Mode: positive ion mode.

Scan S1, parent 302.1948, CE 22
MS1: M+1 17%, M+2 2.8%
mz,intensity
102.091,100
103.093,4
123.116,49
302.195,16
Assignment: Ion C15H28NO5+, likely [M+H]+ of C15H27NO5; structure open. Observed at 3.5 min.
Peak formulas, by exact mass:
  m/z 302.195 C15H28NO5+ (precursor)
  m/z 123.116 C9H15+
  m/z 102.091 C5H12NO+
Ranked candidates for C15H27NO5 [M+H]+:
  CC1(C)CC(OC(=O)CCC(=O)O)CC(C)(C)N1CCO 58%
  CC1(C)CC(O)CC(C)(C)N1CCOC(=O)CCC(=O)O 5%
  CCON1C(C)(C)CC(OC(=O)CCC(=O)O)CC1(C)C 4%
  CC(O)N1C(C)(C)CC(OC(=O)CCC(=O)O)CC1(C)C 3%
  something else 30%

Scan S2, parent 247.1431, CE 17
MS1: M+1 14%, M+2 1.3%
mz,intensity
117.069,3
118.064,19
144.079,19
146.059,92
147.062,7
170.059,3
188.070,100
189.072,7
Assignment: Ion formula C14H19N2O2+; adduct and structure open. Class: Carboxylic acids and derivatives. Observed at 3.6 min.
Peak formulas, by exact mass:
  m/z 188.070 C11H10NO2+ loss of C3H9N
  m/z 146.059 C9H8NO+
  m/z 144.079 C10H10N+
  m/z 118.064 C8H8N+

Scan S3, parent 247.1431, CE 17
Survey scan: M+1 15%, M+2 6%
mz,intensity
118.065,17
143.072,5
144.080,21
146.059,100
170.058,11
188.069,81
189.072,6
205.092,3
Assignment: Ion formula C14H19N2O2+; adduct and structure open. Class: Carboxylic acids and derivatives. Observed at 3.9 min.
Peak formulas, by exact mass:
  m/z 188.069 C11H10NO2+ loss of C3H9N
  m/z 146.059 C9H8NO+
  m/z 144.080 C10H10N+
  m/z 118.065 C8H8N+

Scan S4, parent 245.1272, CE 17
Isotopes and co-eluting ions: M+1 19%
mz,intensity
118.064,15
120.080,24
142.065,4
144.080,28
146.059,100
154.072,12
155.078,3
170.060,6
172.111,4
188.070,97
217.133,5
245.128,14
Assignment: Ion C14H17N2O2+, likely [M+H]+ of C14H16N2O2; structure open. Class: Carboxylic acids and derivatives. Observed at 3.9 min.
Peak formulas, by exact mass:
  m/z 245.128 C14H17N2O2+ (precursor)
  m/z 217.133 C13H17N2O+ loss of CO
  m/z 188.070 C11H10NO2+ loss of C3H7N
  m/z 172.111 C12H14N+ loss of C2H3NO2
  m/z 170.060 C11H8NO+ loss of C3H9NO
  m/z 154.072 C7H10N2O2+•
  m/z 146.059 C9H8NO+ loss of C5H9NO
  m/z 144.080 C10H10N+
  m/z 142.065 C10H8N+
  m/z 120.080 C8H10N+
  m/z 118.064 C8H8N+
Ranked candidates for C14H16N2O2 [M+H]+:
  2-(cyclopropylamino)-3-(1H-indol-3-yl)propanoic acid, O=C(O)C(Cc1c[nH]c2ccccc12)NC1CC1 42%
  3-(1H-indol-3-yl)-2-(prop-2-enylamino)propanoic acid, C=CCNC(Cc1c[nH]c2ccccc12)C(=O)O 24%
  something else 34%

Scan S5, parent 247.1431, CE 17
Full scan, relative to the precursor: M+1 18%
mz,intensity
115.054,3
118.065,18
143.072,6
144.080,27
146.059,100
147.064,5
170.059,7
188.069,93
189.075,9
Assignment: Ion formula C14H19N2O2+; adduct and structure open. Class: Carboxylic acids and derivatives. Observed at 4.3 min.
Peak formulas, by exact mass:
  m/z 188.069 C11H10NO2+ loss of C3H9N
  m/z 170.059 C11H8NO+ loss of C3H11NO
  m/z 146.059 C9H8NO+
  m/z 144.080 C10H10N+
  m/z 118.065 C8H8N+

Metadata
Source: Homo sapiens
Mass spectrometer: Agilent 6550 QTOF
Sample metadata: clinical group: unexplained infertility; method: RPLC positive mode; material: follicular fluid; fertility status: UI; sample source: Follicular fluid
Project: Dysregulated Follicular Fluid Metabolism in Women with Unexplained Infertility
